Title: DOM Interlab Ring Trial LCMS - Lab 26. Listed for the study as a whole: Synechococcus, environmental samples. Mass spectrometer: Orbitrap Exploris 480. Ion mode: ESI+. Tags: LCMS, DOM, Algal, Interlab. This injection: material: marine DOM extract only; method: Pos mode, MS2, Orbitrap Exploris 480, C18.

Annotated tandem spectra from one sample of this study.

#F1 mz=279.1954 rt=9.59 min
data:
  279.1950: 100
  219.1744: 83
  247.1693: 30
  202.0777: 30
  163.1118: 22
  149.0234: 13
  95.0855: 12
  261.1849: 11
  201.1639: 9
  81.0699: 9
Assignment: Composition C17H27O3+; not identified further. Confidence 1.00.
Fragment ions: 81.0699 = C6H9+; 95.0855 = C7H11+; 163.1118 = C11H15O+; 201.1639 = C15H21+ loss of C2H6O3; 219.1744 = C15H23O+ loss of C2H4O2; 247.1693 = C16H23O2+ loss of CH4O; 261.1849 = C17H25O2+ loss of H2O; 279.1950 = precursor

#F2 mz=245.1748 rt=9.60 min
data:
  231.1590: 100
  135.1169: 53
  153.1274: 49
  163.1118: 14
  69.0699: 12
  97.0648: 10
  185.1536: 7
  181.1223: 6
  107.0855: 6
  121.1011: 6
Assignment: Likely formula C13H24O4 ([M+H]+, ion C13H25O4+). Likely class: Fatty Acyls. Confidence 1.00.
Fragment ions: 69.0699 = C5H9+; 97.0648 = C6H9O+; 107.0855 = C8H11+; 121.1011 = C9H13+; 135.1169 = C10H15+; 153.1274 = C10H17O+ loss of C3H8O3; 163.1118 = C11H15O+ loss of C2H10O3; 181.1223 = C11H17O2+ loss of C2H8O2; 185.1536 = C11H21O2+ loss of C2H4O2; 231.1590 = C12H23O4+ loss of CH2
Candidates for C13H24O4 [M+H]+, with the chance of each: Dimethyl undecanedioate, COC(=O)CCCCCCCCCC(=O)OC (14%); 12-methoxy-12-oxododecanoic acid, COC(=O)CCCCCCCCCCC(=O)O (4%); not listed (82%)

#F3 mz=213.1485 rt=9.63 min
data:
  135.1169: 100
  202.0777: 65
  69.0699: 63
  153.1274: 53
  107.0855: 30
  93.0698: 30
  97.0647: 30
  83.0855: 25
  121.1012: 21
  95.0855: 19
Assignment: Composition C12H21O3+; not identified further. Confidence 1.00.
Fragment ions: 69.0699 = C5H9+; 83.0855 = C6H11+; 93.0698 = C7H9+; 95.0855 = C7H11+; 97.0647 = C6H9O+; 107.0855 = C8H11+; 121.1012 = C9H13+ loss of C3H8O3; 135.1169 = C10H15+ loss of C2H6O3; 153.1274 = C10H17O+ loss of C2H4O2

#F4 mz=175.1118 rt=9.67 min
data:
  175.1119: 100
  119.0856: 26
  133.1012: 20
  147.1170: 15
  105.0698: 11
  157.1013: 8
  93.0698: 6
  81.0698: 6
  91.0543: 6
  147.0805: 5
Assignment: Composition C12H15O+; not identified further. Confidence 1.00.
Fragment ions: 81.0698 = C6H9+ loss of C6H6O; 91.0543 = C7H7+ loss of C5H8O; 93.0698 = C7H9+ loss of C5H6O; 105.0698 = C8H9+ loss of C4H6O; 119.0856 = C9H11+ loss of C3H4O; 133.1012 = C10H13+ loss of C2H2O; 147.0805 = C10H11O+ loss of C2H4; 147.1170 = C11H15+ loss of CO; 157.1013 = C12H13+ loss of H2O; 175.1119 = precursor

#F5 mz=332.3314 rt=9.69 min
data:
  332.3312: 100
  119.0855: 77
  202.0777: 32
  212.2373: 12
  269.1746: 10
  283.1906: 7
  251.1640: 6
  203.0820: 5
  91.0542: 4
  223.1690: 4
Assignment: Composition C23H42N+; not identified further. Confidence 0.96.
Fragment ions: 91.0542 = C7H7+; 119.0855 = C9H11+; 212.2373 = C14H30N+; 332.3312 = precursor

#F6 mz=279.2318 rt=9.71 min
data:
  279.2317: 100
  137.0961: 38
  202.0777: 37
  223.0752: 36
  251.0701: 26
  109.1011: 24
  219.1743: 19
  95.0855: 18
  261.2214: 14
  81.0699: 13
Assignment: Composition C18H31O2+; not identified further. Confidence 0.97.
Fragment ions: 81.0699 = C6H9+; 95.0855 = C7H11+; 109.1011 = C8H13+; 137.0961 = C9H13O+; 219.1743 = C15H23O+ loss of C3H8O; 261.2214 = C18H29O+ loss of H2O; 279.2317 = precursor

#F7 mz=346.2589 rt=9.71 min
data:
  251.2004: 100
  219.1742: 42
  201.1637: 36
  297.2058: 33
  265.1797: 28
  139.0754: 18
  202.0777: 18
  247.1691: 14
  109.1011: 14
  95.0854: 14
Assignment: Composition C18H36NO5+; not identified further. Confidence 1.00.
Fragment ions: 95.0854 = C7H11+; 109.1011 = C8H13+; 139.0754 = C8H11O2+; 201.1637 = C15H21+; 219.1742 = C15H23O+; 247.1691 = C16H23O2+ loss of C2H13NO3; 251.2004 = C16H27O2+ loss of C2H9NO3; 265.1797 = C16H25O3+ loss of C2H11NO2; 297.2058 = C17H29O4+ loss of CH7NO

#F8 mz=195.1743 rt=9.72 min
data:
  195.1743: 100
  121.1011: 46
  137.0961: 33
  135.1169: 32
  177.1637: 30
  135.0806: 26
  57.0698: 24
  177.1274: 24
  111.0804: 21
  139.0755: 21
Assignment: Composition C13H23O+; not identified further. Confidence 1.00.
Fragment ions: 57.0698 = C4H9+; 111.0804 = C7H11O+ loss of C6H12; 121.1011 = C9H13+ loss of C4H10O; 135.1169 = C10H15+ loss of C3H8O; 137.0961 = C9H13O+ loss of C4H10; 177.1637 = C13H21+ loss of H2O; 195.1743 = precursor

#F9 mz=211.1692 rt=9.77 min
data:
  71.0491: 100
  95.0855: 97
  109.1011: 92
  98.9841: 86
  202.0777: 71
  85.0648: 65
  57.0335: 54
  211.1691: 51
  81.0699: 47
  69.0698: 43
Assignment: Composition C13H23O2+; not identified further. Confidence 1.00.
Fragment ions: 57.0335 = C3H5O+; 69.0698 = C5H9+; 71.0491 = C4H7O+; 81.0699 = C6H9+; 85.0648 = C5H9O+; 95.0855 = C7H11+; 109.1011 = C8H13+; 211.1691 = precursor

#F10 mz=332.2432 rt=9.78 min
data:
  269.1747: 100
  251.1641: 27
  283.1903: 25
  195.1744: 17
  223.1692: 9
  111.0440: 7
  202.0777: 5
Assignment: Composition C17H34NO5+; not identified further. Confidence 1.00.
Fragment ions: 111.0440 = C6H7O2+; 195.1744 = C13H23O+; 223.1692 = C14H23O2+; 251.1641 = C15H23O3+ loss of C2H11NO2; 269.1747 = C15H25O4+ loss of C2H9NO; 283.1903 = C16H27O4+ loss of CH7NO

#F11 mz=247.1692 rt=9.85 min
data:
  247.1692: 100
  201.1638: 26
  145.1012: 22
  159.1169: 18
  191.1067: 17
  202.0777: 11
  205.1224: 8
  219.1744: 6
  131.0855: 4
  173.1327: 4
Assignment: Composition C16H23O2+; not identified further. Confidence 1.00.
Fragment ions: 131.0855 = C10H11+; 145.1012 = C11H13+; 159.1169 = C12H15+ loss of C4H8O2; 173.1327 = C13H17+ loss of C3H6O2; 191.1067 = C12H15O2+ loss of C4H8; 201.1638 = C15H21+ loss of CH2O2; 205.1224 = C13H17O2+ loss of C3H6; 219.1744 = C15H23O+ loss of CO; 247.1692 = precursor

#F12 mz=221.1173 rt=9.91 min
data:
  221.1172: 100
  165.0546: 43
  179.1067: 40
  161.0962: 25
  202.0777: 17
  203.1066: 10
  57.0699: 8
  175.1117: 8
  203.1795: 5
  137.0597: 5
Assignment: Composition C13H17O3+; not identified further. Confidence 1.00.
Fragment ions: 57.0699 = C4H9+; 137.0597 = C8H9O2+ loss of C5H8O; 161.0962 = C11H13O+ loss of C2H4O2; 165.0546 = C9H9O3+ loss of C4H8; 175.1117 = C12H15O+ loss of CH2O2; 179.1067 = C11H15O2+ loss of C2H2O; 203.1066 = C13H15O2+ loss of H2O; 221.1172 = precursor

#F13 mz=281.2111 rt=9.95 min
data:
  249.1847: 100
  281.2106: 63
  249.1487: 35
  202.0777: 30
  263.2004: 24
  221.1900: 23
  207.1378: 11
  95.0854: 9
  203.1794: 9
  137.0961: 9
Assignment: Composition C17H29O3+; not identified further. Confidence 1.00.
Fragment ions: 95.0854 = C7H11+; 137.0961 = C9H13O+; 203.1794 = C15H23+ loss of C2H6O3; 207.1378 = C13H19O2+ loss of C4H10O; 221.1900 = C15H25O+ loss of C2H4O2; 249.1847 = C16H25O2+ loss of CH4O; 263.2004 = C17H27O2+ loss of H2O; 281.2106 = precursor

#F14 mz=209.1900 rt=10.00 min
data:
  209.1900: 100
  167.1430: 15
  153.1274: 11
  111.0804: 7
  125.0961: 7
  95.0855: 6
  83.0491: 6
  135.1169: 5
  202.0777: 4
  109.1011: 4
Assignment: Composition C14H25O+; not identified further. Confidence 1.00.
Fragment ions: 83.0491 = C5H7O+; 95.0855 = C7H11+; 109.1011 = C8H13+; 111.0804 = C7H11O+ loss of C7H14; 125.0961 = C8H13O+ loss of C6H12; 135.1169 = C10H15+ loss of C4H10O; 153.1274 = C10H17O+ loss of C4H8; 167.1430 = C11H19O+ loss of C3H6; 209.1900 = precursor

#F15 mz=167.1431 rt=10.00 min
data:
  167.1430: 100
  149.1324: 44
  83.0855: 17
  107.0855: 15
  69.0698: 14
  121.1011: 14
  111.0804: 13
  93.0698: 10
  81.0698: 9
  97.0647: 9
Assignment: Composition C11H19O+; not identified further. Confidence 1.00.
Fragment ions: 69.0698 = C5H9+ loss of C6H10O; 81.0698 = C6H9+ loss of C5H10O; 83.0855 = C6H11+ loss of C5H8O; 93.0698 = C7H9+ loss of C4H10O; 97.0647 = C6H9O+ loss of C5H10; 107.0855 = C8H11+ loss of C3H8O; 111.0804 = C7H11O+ loss of C4H8; 121.1011 = C9H13+ loss of C2H6O; 149.1324 = C11H17+ loss of H2O; 167.1430 = precursor

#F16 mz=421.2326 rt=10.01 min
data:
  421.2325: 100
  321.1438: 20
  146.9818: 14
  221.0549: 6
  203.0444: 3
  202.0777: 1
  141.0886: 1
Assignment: Likely formula C18H39O7P ([M+Na]+, ion C18H39NaO7P+). Likely class: Organic phosphoric acids and derivatives. Confidence 1.00.
Fragment ions: 146.9818 = C2H5NaO4P+; 203.0444 = C6H13NaO4P+; 221.0549 = C6H15NaO5P+; 321.1438 = C12H27NaO6P+; 421.2325 = precursor
Candidates for C18H39O7P [M+Na]+, with the chance of each: Tri(butoxyethyl)phosphate, CCCCOCCOP(=O)(OCCOCCCC)OCCOCCCC (17%); not listed (83%)

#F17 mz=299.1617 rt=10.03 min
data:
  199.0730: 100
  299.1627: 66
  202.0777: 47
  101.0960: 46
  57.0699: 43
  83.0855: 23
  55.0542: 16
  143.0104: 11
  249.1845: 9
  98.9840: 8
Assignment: Composition C12H28O6P+; not identified further. Likely class: Organic phosphoric acids and derivatives. Confidence 0.99.
Fragment ions: 55.0542 = C4H7+; 57.0699 = C4H9+; 83.0855 = C6H11+; 98.9840 = H4O4P+; 101.0960 = C6H13O+; 143.0104 = C2H8O5P+; 199.0730 = C6H16O5P+; 299.1627 = precursor

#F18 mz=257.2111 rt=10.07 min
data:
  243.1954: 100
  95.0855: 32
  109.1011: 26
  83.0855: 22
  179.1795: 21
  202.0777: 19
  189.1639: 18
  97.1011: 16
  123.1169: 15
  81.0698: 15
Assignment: Likely formula C15H28O3 ([M+H]+, ion C15H29O3+). Confidence 0.98.
Fragment ions: 81.0698 = C6H9+; 83.0855 = C6H11+; 95.0855 = C7H11+; 97.1011 = C7H13+; 109.1011 = C8H13+; 123.1169 = C9H15+; 179.1795 = C13H23+ loss of C2H6O3; 189.1639 = C14H21+ loss of CH8O3; 243.1954 = C14H27O3+ loss of CH2
Candidates for C15H28O3 [M+H]+, with the chance of each: methyl 12-oxotetradecanoate, CCC(=O)CCCCCCCCCCC(=O)OC (15%); not listed (85%)

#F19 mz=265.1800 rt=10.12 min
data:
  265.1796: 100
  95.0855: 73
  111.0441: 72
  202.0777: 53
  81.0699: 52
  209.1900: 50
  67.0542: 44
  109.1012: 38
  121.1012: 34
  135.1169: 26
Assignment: Composition C16H25O3+; not identified further. Confidence 0.99.
Fragment ions: 67.0542 = C5H7+; 81.0699 = C6H9+; 95.0855 = C7H11+; 109.1012 = C8H13+; 111.0441 = C6H7O2+; 121.1012 = C9H13+; 135.1169 = C10H15+; 209.1900 = C14H25O+ loss of C2O2; 265.1796 = precursor

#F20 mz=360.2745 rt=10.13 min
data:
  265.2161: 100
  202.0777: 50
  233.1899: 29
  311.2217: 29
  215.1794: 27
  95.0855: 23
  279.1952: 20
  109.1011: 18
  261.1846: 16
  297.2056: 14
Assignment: Likely formula C19H34O5 ([M+NH4]+, ion C19H38NO5+). Confidence 0.99.
Fragment ions: 95.0855 = C7H11+; 109.1011 = C8H13+; 215.1794 = C16H23+; 233.1899 = C16H25O+; 261.1846 = C17H25O2+ loss of C2H13NO3; 265.2161 = C17H29O2+ loss of C2H9NO3; 279.1952 = C17H27O3+ loss of C2H11NO2; 297.2056 = C17H29O4+ loss of C2H9NO; 311.2217 = C18H31O4+ loss of CH7NO

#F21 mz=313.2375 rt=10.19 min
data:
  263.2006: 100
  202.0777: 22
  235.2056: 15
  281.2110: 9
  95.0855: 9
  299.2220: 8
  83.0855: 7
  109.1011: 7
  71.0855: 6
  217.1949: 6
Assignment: Likely formula C18H32O4 ([M+H]+, ion C18H33O4+). Confidence 0.84.
Fragment ions: 71.0855 = C5H11+; 83.0855 = C6H11+; 95.0855 = C7H11+; 109.1011 = C8H13+; 217.1949 = C16H25+ loss of C2H8O4; 235.2056 = C16H27O+ loss of C2H6O3; 263.2006 = C17H27O2+ loss of CH6O2; 281.2110 = C17H29O3+ loss of CH4O; 299.2220 = C17H31O4+ loss of CH2

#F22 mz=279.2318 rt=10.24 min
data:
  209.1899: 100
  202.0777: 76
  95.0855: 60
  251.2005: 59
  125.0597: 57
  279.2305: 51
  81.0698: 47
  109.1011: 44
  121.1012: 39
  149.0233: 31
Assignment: Composition C18H31O2+; not identified further. Confidence 0.99.
Fragment ions: 81.0698 = C6H9+; 95.0855 = C7H11+; 109.1011 = C8H13+; 121.1012 = C9H13+; 125.0597 = C7H9O2+; 209.1899 = C14H25O+ loss of C4H6O; 251.2005 = C16H27O2+ loss of C2H4; 279.2305 = precursor

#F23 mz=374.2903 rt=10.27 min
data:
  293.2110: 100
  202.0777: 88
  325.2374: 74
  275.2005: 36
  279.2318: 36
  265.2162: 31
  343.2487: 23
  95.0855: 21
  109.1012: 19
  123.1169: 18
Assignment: Likely formula C20H36O5 ([M+NH4]+, ion C20H40NO5+). Confidence 0.92.
Fragment ions: 95.0855 = C7H11+; 109.1012 = C8H13+; 123.1169 = C9H15+; 265.2162 = C17H29O2+; 275.2005 = C18H27O2+ loss of C2H13NO3; 279.2318 = C18H31O2+ loss of C2H9NO3; 293.2110 = C18H29O3+ loss of C2H11NO2; 325.2374 = C19H33O4+ loss of CH7NO; 343.2487 = C19H35O5+ loss of CH5N

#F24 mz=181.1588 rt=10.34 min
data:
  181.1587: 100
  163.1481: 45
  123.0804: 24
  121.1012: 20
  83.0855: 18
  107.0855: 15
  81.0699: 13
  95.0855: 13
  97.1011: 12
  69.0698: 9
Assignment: Composition C12H21O+; not identified further. Confidence 1.00.
Fragment ions: 69.0698 = C5H9+; 81.0699 = C6H9+; 83.0855 = C6H11+ loss of C6H10O; 95.0855 = C7H11+ loss of C5H10O; 97.1011 = C7H13+ loss of C5H8O; 107.0855 = C8H11+ loss of C4H10O; 121.1012 = C9H13+ loss of C3H8O; 163.1481 = C12H19+ loss of H2O; 181.1587 = precursor

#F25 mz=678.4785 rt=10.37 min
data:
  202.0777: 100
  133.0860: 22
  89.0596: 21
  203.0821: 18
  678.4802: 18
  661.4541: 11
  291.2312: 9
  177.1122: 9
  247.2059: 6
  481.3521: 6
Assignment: Likely formula C35H64O11 ([M+NH4]+, ion C35H68NO11+). Confidence 0.93.
Fragment ions: 89.0596 = C4H9O2+; 133.0860 = C6H13O3+; 177.1122 = C8H17O4+; 247.2059 = C17H27O+; 291.2312 = C19H31O2+; 678.4802 = precursor
Candidates for C35H64O11 [M+NH4]+, with the chance of each: CCCCCCCCCc1ccc(OCCOCCOCCOCCOCCOCCOCCOCCOCCOCCO)cc1 (17%); CCCCCCC(C)(C)c1ccc(OCCOCCOCCOCCOCCOCCOCCOCCOCCOCCO)cc1 (4%); not listed (79%)

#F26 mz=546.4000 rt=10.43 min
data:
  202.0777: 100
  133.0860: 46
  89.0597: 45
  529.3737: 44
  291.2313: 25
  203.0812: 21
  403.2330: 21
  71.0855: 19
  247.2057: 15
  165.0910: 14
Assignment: Likely formula C29H52O8 ([M+NH4]+, ion C29H56NO8+). Confidence 0.98.
Fragment ions: 71.0855 = C5H11+; 165.0910 = C10H13O2+; 247.2057 = C17H27O+; 291.2313 = C19H31O2+; 403.2330 = C20H35O8+; 529.3737 = C29H53O8+ loss of NH3
Candidates for C29H52O8 [M+NH4]+, with the chance of each: CCCCCCC(C)(C)c1ccc(OCCOCCOCCOCCOCCOCCOCCO)cc1 (10%); CCCCCCCCCc1ccc(OCCOCCOCCOCCOCCOCCOCCO)cc1 (10%); not listed (80%)

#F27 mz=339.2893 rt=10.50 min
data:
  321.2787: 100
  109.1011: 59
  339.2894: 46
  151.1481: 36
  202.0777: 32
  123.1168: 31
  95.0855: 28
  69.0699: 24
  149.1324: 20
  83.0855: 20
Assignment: Composition C21H39O3+; not identified further. Confidence 0.99.
Fragment ions: 69.0699 = C5H9+; 83.0855 = C6H11+; 95.0855 = C7H11+; 109.1011 = C8H13+; 123.1168 = C9H15+; 149.1324 = C11H17+; 151.1481 = C11H19+; 321.2787 = C21H37O2+ loss of H2O; 339.2894 = precursor

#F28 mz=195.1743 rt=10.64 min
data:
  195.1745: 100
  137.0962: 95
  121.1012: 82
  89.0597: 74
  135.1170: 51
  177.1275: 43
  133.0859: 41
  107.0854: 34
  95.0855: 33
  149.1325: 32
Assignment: Composition C13H23O+; not identified further. Confidence 1.00.
Fragment ions: 95.0855 = C7H11+; 107.0854 = C8H11+ loss of C5H12O; 121.1012 = C9H13+ loss of C4H10O; 135.1170 = C10H15+ loss of C3H8O; 137.0962 = C9H13O+ loss of C4H10; 149.1325 = C11H17+ loss of C2H6O; 195.1745 = precursor

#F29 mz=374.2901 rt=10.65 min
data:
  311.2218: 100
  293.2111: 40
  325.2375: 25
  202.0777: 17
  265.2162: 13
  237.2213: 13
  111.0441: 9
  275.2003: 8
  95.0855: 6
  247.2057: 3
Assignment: Likely formula C20H36O5 ([M+NH4]+, ion C20H40NO5+). Confidence 0.97.
Fragment ions: 95.0855 = C7H11+; 111.0441 = C6H7O2+; 237.2213 = C16H29O+; 265.2162 = C17H29O2+; 275.2003 = C18H27O2+ loss of C2H13NO3; 293.2111 = C18H29O3+ loss of C2H11NO2; 311.2218 = C18H31O4+ loss of C2H9NO; 325.2375 = C19H33O4+ loss of CH7NO

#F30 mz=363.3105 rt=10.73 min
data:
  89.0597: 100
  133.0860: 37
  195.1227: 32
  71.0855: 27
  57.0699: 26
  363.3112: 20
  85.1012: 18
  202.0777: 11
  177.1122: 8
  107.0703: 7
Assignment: C20H42O5, seen as [M+H]+. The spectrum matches 3,6,9,12-Tetraoxatetracosan-1-ol, CCCCCCCCCCCCOCCOCCOCCOCCO (MSI level 2). Chain, branch and double-bond positions are not determined.
Fragment ions: 57.0699 = C4H9+; 71.0855 = C5H11+; 85.1012 = C6H13+; 107.0703 = C4H11O3+; 195.1227 = C8H19O5+; 363.3112 = precursor

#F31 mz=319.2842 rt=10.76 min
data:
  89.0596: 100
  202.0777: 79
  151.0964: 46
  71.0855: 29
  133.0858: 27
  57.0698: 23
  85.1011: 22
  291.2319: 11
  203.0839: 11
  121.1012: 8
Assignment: Composition C18H39O4+; not identified further. Likely class: Organooxygen compounds. Confidence 0.99.
Fragment ions: 57.0698 = C4H9+; 71.0855 = C5H11+; 85.1011 = C6H13+; 121.1012 = C9H13+; 151.0964 = C6H15O4+

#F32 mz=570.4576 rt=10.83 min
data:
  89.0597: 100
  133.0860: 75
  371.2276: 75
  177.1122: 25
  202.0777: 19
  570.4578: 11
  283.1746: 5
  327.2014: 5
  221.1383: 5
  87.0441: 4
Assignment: Likely formula C29H60O9 ([M+NH4]+, ion C29H64NO9+). Likely class: Organooxygen compounds. Confidence 0.95.
Fragment ions: 87.0441 = C4H7O2+; 89.0597 = C4H9O2+; 133.0860 = C6H13O3+; 177.1122 = C8H17O4+; 221.1383 = C10H21O5+; 283.1746 = C12H27O7+; 327.2014 = C14H31O8+; 371.2276 = C16H35O9+; 570.4578 = precursor
Candidates for C29H60O9 [M+NH4]+, with the chance of each: CCCCCCCCCCCC(C)OCCOCCOCCOCCOCCOCCOCCOCCO (26%); CCCCCCCCCCCCCOCCOCCOCCOCCOCCOCCOCCOCCO (14%); CCCCCCCCCCC(CC)OCCOCCOCCOCCOCCOCCOCCOCCO (in silico) (4%); CCCCCCC(CCCCCC)OCCOCCOCCOCCOCCOCCOCCOCCO (in silico) (3%); not listed (53%)

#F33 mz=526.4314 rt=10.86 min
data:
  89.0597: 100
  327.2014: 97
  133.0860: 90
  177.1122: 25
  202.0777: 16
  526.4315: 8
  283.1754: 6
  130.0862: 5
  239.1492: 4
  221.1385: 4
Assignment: Likely formula C27H56O8 ([M+NH4]+, ion C27H60NO8+). Likely class: Organooxygen compounds. Confidence 0.99.
Fragment ions: 239.1492 = C10H23O6+; 283.1754 = C12H27O7+; 327.2014 = C14H31O8+; 526.4315 = precursor
Candidates for C27H56O8 [M+NH4]+, with the chance of each: CCCCCCCCCCCCCOCCOCCOCCOCCOCCOCCOCCO (19%); CCCCCCCCCCCC(C)OCCOCCOCCOCCOCCOCCOCCO (in silico) (10%); not listed (71%)

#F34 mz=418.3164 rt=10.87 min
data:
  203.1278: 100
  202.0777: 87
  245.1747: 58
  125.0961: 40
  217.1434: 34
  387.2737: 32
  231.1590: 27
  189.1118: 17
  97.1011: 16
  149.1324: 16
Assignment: Likely formula C22H40O6 ([M+NH4]+, ion C22H44NO6+). Confidence 0.94.
Fragment ions: 97.1011 = C7H13+; 125.0961 = C8H13O+; 149.1324 = C11H17+; 189.1118 = C9H17O4+; 203.1278 = C10H19O4+; 217.1434 = C11H21O4+; 231.1590 = C12H23O4+; 245.1747 = C13H25O4+; 387.2737 = C21H39O6+ loss of CH5N

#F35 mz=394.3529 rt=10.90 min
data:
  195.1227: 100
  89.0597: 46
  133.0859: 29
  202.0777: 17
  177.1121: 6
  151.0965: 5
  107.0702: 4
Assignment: Likely formula C21H44O5 ([M+NH4]+, ion C21H48NO5+). Confidence 0.96.
Fragment ions: 107.0702 = C4H11O3+; 151.0965 = C6H15O4+; 195.1227 = C8H19O5+
Candidates for C21H44O5 [M+NH4]+, with the chance of each: 2-[2-[2-(2-tridecoxyethoxy)ethoxy]ethoxy]ethanol, CCCCCCCCCCCCCOCCOCCOCCOCCO (18%); CCCCCCCCCCCC(C)OCCOCCOCCOCCO (in silico) (3%); not listed (79%)

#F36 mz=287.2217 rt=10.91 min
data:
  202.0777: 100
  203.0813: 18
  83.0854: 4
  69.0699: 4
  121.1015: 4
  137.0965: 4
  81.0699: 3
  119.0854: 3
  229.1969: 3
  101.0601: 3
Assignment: Unassigned.

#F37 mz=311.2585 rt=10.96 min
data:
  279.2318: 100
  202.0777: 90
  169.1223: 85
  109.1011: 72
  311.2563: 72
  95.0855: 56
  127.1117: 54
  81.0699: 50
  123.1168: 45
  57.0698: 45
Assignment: Composition C19H35O3+; not identified further. Confidence 1.00.
Fragment ions: 57.0698 = C4H9+; 81.0699 = C6H9+; 95.0855 = C7H11+; 109.1011 = C8H13+; 123.1168 = C9H15+; 127.1117 = C8H15O+; 169.1223 = C10H17O2+; 279.2318 = C18H31O2+ loss of CH4O; 311.2563 = precursor

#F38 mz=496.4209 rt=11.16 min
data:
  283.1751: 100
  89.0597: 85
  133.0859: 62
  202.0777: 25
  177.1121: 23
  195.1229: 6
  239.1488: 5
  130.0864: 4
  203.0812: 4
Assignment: Likely formula C26H54O7 ([M+NH4]+, ion C26H58NO7+). Likely class: Organooxygen compounds. Confidence 0.91.
Fragment ions: 195.1229 = C8H19O5+; 239.1488 = C10H23O6+; 283.1751 = C12H27O7+
Candidates for C26H54O7 [M+NH4]+, with the chance of each: 3,6,9,12,15,18-Hexaoxadotriacontan-1-ol, CCCCCCCCCCCCCCOCCOCCOCCOCCOCCOCCO (30%); CCCCCCCCCCCCC(C)OCCOCCOCCOCCOCCOCCO (in silico) (7%); not listed (63%)
